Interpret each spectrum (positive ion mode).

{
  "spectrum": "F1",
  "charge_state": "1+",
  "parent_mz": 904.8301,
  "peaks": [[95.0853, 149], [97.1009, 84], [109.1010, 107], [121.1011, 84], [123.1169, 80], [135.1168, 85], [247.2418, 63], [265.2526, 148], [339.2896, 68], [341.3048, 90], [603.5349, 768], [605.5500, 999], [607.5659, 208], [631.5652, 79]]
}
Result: Fragments: 607.5659 C39H75O4+, 605.5500 C39H73O4+, 603.5349 C39H71O4+, 95.0853 C7H11+. Level 3: TG 54:2 | C57H106O6 | [M+NH4]+. Retention 1731 s.

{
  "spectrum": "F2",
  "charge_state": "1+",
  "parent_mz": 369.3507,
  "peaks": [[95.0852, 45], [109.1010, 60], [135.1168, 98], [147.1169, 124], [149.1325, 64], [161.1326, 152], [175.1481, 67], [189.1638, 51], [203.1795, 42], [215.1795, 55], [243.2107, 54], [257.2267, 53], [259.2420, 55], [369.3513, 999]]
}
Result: Main product ions: 161.1326 C12H17+, 147.1169 C11H15+. Ion formula C27H45+; adduct and structure open. Class: Steroids and steroid derivatives. Retention 1776 s.

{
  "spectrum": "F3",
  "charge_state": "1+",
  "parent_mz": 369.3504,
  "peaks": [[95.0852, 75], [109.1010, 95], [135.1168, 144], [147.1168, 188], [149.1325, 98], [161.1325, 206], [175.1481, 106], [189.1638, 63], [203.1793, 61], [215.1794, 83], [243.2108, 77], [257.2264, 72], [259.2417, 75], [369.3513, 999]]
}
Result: Main product ions: 161.1325 C12H17+, 147.1168 C11H15+, 135.1168 C10H15+. Ion formula C27H45+; adduct and structure open. Class: Steroids and steroid derivatives. Retention 1739 s.

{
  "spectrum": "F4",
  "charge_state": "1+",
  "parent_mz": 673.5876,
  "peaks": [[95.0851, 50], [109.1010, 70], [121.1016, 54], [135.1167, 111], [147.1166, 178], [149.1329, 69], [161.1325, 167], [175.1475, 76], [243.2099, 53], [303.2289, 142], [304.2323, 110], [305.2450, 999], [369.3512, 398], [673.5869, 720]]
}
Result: Main product ions: 369.3512 C27H45+, 305.2450 C18H34NaO2+. C45H78NaO2+; most likely C45H78O2 as [M+Na]+. No structure assigned. Retention 1761 s.

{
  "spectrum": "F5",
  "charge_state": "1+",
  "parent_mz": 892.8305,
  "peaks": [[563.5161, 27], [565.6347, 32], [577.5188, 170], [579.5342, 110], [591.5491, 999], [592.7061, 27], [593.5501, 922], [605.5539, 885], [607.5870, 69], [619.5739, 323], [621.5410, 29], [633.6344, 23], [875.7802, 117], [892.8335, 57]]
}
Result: Peaks explained: 593.5501 C38H73O4+, 577.5188 C37H69O4+. Level 3: TG 53:1 | C56H106O6 | [M+NH4]+. Retention 1739 s.

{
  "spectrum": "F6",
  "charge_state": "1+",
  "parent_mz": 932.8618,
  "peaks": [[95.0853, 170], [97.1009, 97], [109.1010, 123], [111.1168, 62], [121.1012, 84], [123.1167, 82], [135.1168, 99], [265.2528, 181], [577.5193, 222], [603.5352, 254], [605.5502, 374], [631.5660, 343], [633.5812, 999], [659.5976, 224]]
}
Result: [M+NH4]+ of TG 56:2, C59H110O6 (rule-based lipid annotation). Retention 1753 s.

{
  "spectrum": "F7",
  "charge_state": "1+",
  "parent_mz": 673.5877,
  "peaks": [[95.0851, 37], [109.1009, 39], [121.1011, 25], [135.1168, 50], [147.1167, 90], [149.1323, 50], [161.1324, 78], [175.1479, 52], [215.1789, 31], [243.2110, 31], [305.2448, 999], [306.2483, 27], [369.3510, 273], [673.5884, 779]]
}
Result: C45H78NaO2+; most likely C45H78O2 as [M+Na]+. No structure assigned. Retention 1742 s.

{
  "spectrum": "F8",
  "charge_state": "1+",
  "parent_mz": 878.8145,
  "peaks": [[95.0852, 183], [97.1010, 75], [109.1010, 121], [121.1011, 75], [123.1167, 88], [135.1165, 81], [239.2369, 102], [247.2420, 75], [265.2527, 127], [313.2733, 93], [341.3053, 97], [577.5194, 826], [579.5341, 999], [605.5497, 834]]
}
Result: Main product ions: 605.5497 C39H73O4+, 579.5341 C37H71O4+, 577.5194 C37H69O4+. [M+NH4]+ of TG 52:1, C55H104O6 (rule-based lipid annotation). Retention 1734 s.

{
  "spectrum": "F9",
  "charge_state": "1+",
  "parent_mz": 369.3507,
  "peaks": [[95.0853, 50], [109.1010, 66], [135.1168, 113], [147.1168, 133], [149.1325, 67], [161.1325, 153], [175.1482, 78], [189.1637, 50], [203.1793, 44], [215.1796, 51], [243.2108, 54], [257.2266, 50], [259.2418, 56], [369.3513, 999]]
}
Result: Fragment formulas: 175.1482 C13H19+, 161.1325 C12H17+, 147.1168 C11H15+, 135.1168 C10H15+. Ion formula C27H45+; adduct and structure open. Retention 1728 s.

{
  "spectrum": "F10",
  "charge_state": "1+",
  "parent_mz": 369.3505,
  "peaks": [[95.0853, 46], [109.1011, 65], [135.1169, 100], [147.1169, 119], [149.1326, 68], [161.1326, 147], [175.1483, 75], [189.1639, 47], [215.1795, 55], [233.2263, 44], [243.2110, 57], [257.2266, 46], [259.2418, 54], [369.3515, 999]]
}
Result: Fragments: 175.1483 C13H19+, 161.1326 C12H17+, 149.1326 C11H17+, 147.1169 C11H15+, 135.1169 C10H15+, 109.1011 C8H13+. Ion formula C27H45+; adduct and structure open. Class: Steroids and steroid derivatives. Retention 1764 s.

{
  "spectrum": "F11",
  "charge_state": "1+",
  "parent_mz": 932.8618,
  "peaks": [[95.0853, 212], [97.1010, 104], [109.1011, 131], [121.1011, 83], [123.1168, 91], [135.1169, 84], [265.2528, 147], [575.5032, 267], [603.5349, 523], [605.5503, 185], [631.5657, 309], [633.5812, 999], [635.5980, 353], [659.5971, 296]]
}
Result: Fragment formulas: 635.5980 C41H79O4+, 633.5812 C41H77O4+, 603.5349 C39H71O4+. Level 3: TG 56:2 | C59H110O6 | [M+NH4]+. Retention 1760 s.

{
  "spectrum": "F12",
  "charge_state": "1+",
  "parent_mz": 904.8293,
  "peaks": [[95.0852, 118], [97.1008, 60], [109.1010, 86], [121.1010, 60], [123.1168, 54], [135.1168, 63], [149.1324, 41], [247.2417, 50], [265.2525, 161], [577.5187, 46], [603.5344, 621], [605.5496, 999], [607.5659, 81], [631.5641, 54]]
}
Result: Fragments: 607.5659 C39H75O4+, 605.5496 C39H73O4+, 603.5344 C39H71O4+, 265.2525 C18H33O+, 109.1010 C8H13+, 95.0852 C7H11+. Lipid: TG 54:2 (C57H106O6, [M+NH4]+). Retention 1722 s.

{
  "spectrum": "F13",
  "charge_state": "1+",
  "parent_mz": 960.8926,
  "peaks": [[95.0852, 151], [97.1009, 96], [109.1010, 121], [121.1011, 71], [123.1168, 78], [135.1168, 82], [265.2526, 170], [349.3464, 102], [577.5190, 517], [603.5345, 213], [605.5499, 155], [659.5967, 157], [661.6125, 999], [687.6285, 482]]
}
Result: Main product ions: 661.6125 C43H81O4+, 577.5190 C37H69O4+. [M+NH4]+ of TG 58:2, C61H114O6 (rule-based lipid annotation). Retention 1792 s.

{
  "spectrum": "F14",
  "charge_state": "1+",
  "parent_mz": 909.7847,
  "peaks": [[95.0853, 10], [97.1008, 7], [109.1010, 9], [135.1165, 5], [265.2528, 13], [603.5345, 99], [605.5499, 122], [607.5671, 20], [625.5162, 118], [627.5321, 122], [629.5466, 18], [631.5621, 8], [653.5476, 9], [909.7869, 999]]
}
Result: Peaks explained: 625.5162 C39H70NaO4+, 607.5671 C39H75O4+, 603.5345 C39H71O4+. C57H106NaO6+; most likely C57H106O6 as [M+Na]+. No structure assigned. Class: Glycerolipids. Retention 1725 s.

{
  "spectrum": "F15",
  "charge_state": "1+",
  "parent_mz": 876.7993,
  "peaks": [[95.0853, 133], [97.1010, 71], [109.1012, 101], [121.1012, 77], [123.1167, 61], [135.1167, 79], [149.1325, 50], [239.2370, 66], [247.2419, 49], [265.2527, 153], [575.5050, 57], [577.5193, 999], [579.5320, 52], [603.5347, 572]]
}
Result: Fragments: 603.5347 C39H71O4+, 577.5193 C37H69O4+. Lipid: TG 52:2 (C55H102O6, [M+NH4]+). Retention 1737 s.

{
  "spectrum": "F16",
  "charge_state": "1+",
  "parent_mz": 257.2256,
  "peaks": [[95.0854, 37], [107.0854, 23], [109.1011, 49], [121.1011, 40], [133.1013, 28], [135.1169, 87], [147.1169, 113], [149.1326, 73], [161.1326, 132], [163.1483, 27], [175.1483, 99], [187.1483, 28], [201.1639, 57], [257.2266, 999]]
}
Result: Ion formula C19H29+; adduct and structure open. Retention 1751 s.

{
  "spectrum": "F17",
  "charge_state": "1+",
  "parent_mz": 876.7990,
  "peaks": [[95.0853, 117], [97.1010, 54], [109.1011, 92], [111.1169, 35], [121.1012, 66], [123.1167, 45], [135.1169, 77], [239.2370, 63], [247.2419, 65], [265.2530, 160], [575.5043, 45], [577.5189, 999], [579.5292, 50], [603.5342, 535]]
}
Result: Assigned ions: 603.5342 C39H71O4+, 577.5189 C37H69O4+. triacylglycerol; TG 52:2; C55H102O6; [M+NH4]+. Retention 1782 s.

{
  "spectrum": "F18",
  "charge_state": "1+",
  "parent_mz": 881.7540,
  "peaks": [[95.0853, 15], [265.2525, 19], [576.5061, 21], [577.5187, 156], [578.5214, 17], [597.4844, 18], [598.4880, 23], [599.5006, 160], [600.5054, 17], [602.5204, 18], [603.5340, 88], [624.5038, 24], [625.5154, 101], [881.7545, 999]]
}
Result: Assigned ions: 625.5154 C39H70NaO4+, 597.4844 C37H66NaO4+, 577.5187 C37H69O4+, 265.2525 C18H33O+. C55H102NaO6+; most likely C55H102O6 as [M+Na]+. No structure assigned. Retention 1786 s.

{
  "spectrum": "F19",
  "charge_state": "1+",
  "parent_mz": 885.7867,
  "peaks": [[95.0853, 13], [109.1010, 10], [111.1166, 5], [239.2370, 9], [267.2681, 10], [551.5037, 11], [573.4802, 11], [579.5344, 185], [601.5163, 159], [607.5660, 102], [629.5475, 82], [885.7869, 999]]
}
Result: Assigned ions: 601.5163 C37H70NaO4+, 579.5344 C37H71O4+. C55H106NaO6+; most likely C55H106O6 as [M+Na]+. No structure assigned. Retention 1759 s.

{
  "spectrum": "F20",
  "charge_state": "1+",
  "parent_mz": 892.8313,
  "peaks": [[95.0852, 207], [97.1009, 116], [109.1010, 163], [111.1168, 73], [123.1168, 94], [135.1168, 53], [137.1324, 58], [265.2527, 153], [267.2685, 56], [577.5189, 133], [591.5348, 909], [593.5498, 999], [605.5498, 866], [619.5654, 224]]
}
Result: Fragments: 605.5498 C39H73O4+, 593.5498 C38H73O4+, 591.5348 C38H71O4+. [M+NH4]+ of TG 53:1, C56H106O6 (rule-based lipid annotation). Retention 1729 s.

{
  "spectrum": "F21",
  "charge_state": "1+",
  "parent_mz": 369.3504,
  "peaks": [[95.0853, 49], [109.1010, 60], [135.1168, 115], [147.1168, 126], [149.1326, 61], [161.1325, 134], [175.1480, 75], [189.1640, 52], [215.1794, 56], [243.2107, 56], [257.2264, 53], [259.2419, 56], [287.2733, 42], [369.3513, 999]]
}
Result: Fragments: 175.1480 C13H19+, 161.1325 C12H17+, 149.1326 C11H17+, 147.1168 C11H15+, 135.1168 C10H15+, 109.1010 C8H13+. Ion formula C27H45+; adduct and structure open. Possibly formed in the source. Retention 1756 s.

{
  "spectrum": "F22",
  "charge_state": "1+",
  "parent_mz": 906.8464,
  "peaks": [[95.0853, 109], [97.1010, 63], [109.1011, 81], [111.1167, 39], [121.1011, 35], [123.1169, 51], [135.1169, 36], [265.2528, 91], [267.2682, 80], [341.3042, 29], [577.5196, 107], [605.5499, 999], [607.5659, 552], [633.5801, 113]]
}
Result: Main product ions: 607.5659 C39H75O4+, 605.5499 C39H73O4+. [M+NH4]+ of TG 54:1, C57H108O6 (rule-based lipid annotation). Retention 1762 s.

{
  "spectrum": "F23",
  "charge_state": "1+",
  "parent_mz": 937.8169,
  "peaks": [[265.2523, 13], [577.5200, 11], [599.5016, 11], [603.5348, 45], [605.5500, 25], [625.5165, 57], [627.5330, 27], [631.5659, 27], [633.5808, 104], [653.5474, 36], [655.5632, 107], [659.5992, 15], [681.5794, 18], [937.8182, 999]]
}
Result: Main product ions: 625.5165 C39H70NaO4+, 603.5348 C39H71O4+. C59H110NaO6+; most likely C59H110O6 as [M+Na]+. No structure assigned. Retention 1756 s.

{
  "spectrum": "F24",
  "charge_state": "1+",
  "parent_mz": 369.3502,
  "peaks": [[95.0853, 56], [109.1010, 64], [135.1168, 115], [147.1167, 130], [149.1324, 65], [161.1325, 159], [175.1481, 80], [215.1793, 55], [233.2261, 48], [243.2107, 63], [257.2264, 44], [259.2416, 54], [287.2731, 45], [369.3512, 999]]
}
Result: Fragment formulas: 161.1325 C12H17+, 147.1167 C11H15+. Ion formula C27H45+; adduct and structure open. Class: Steroids and steroid derivatives. Retention 1720 s.

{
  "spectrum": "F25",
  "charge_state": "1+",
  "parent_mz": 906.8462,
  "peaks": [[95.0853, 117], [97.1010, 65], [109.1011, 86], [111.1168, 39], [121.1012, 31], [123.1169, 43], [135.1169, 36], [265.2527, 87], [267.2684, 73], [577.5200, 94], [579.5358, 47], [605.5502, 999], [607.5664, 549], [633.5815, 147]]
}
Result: Assigned ions: 633.5815 C41H77O4+, 607.5664 C39H75O4+, 605.5502 C39H73O4+, 577.5200 C37H69O4+, 265.2527 C18H33O+, 95.0853 C7H11+. triacylglycerol; TG 54:1; C57H108O6; [M+NH4]+. Retention 1754 s.

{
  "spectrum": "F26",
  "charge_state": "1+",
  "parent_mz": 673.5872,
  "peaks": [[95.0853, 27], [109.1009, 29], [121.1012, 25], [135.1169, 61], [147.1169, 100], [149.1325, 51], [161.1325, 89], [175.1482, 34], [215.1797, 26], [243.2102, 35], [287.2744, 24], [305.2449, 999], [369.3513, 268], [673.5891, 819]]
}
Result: Fragments: 369.3513 C27H45+, 305.2449 C18H34NaO2+, 147.1169 C11H15+. C45H78NaO2+; most likely C45H78O2 as [M+Na]+. No structure assigned. Retention 1749 s.

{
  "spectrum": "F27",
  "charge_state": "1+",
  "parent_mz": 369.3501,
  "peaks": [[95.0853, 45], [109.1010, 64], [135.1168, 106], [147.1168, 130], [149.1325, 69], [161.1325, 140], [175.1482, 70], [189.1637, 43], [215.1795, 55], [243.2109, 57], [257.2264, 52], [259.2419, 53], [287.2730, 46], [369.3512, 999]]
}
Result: Main product ions: 175.1482 C13H19+, 161.1325 C12H17+, 149.1325 C11H17+, 147.1168 C11H15+, 135.1168 C10H15+, 109.1010 C8H13+. Ion formula C27H45+; adduct and structure open. Class: Steroids and steroid derivatives. Retention 1747 s.

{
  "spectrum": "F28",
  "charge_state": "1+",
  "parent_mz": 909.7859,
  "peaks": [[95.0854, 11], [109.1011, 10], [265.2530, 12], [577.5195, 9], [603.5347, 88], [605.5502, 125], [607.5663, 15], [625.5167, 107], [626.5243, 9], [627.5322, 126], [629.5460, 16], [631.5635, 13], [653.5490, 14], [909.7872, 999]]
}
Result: C57H106NaO6+; most likely C57H106O6 as [M+Na]+. No structure assigned. Retention 1733 s.

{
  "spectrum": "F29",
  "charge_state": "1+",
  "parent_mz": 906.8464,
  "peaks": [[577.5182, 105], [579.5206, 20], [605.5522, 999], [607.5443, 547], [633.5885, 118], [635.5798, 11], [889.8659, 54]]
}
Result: Main product ions: 605.5522 C39H73O4+, 577.5182 C37H69O4+. Tentative composition C57H112NO6+. Retention 1763 s.

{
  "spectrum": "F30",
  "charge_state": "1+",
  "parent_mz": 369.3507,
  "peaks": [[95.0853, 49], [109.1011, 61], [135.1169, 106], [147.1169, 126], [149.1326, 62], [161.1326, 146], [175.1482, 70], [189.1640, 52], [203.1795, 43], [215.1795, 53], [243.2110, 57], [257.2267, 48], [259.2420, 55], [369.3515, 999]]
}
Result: Fragment formulas: 161.1326 C12H17+, 147.1169 C11H15+, 135.1169 C10H15+. Ion formula C27H45+; adduct and structure open. Retention 1790 s.

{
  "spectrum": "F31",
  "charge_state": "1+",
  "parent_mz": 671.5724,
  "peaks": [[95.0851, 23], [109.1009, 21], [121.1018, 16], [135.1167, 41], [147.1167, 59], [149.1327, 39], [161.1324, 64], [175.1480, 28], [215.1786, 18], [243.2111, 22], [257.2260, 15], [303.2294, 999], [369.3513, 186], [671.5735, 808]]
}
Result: Main product ions: 369.3513 C27H45+, 303.2294 C18H32NaO2+, 161.1324 C12H17+, 121.1018 C9H13+. [M+Na]+ of C45H76O2. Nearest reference: CE 18:2; the fit is partial. Retention 1730 s.

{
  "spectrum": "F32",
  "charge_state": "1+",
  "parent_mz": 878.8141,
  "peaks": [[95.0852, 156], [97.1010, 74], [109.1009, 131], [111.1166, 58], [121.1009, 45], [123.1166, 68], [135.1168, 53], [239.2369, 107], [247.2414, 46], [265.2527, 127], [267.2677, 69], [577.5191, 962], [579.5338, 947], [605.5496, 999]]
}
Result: Fragments: 605.5496 C39H73O4+, 579.5338 C37H71O4+, 577.5191 C37H69O4+, 95.0852 C7H11+. Lipid: TG 52:1 (C55H104O6, [M+NH4]+). Retention 1724 s.

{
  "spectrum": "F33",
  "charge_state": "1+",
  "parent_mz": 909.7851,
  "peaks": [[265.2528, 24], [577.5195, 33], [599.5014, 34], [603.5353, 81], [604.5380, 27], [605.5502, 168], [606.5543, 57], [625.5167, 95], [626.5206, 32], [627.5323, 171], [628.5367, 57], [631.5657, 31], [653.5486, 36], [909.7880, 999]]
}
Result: Main product ions: 625.5167 C39H70NaO4+, 605.5502 C39H73O4+, 603.5353 C39H71O4+. C57H106NaO6+; most likely C57H106O6 as [M+Na]+. No structure assigned. Retention 1715 s.

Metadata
Acquired on: LTQ Velos ETD
Run type: pooled QC
Method: LC-MS/MS lipidomics positive mode
Data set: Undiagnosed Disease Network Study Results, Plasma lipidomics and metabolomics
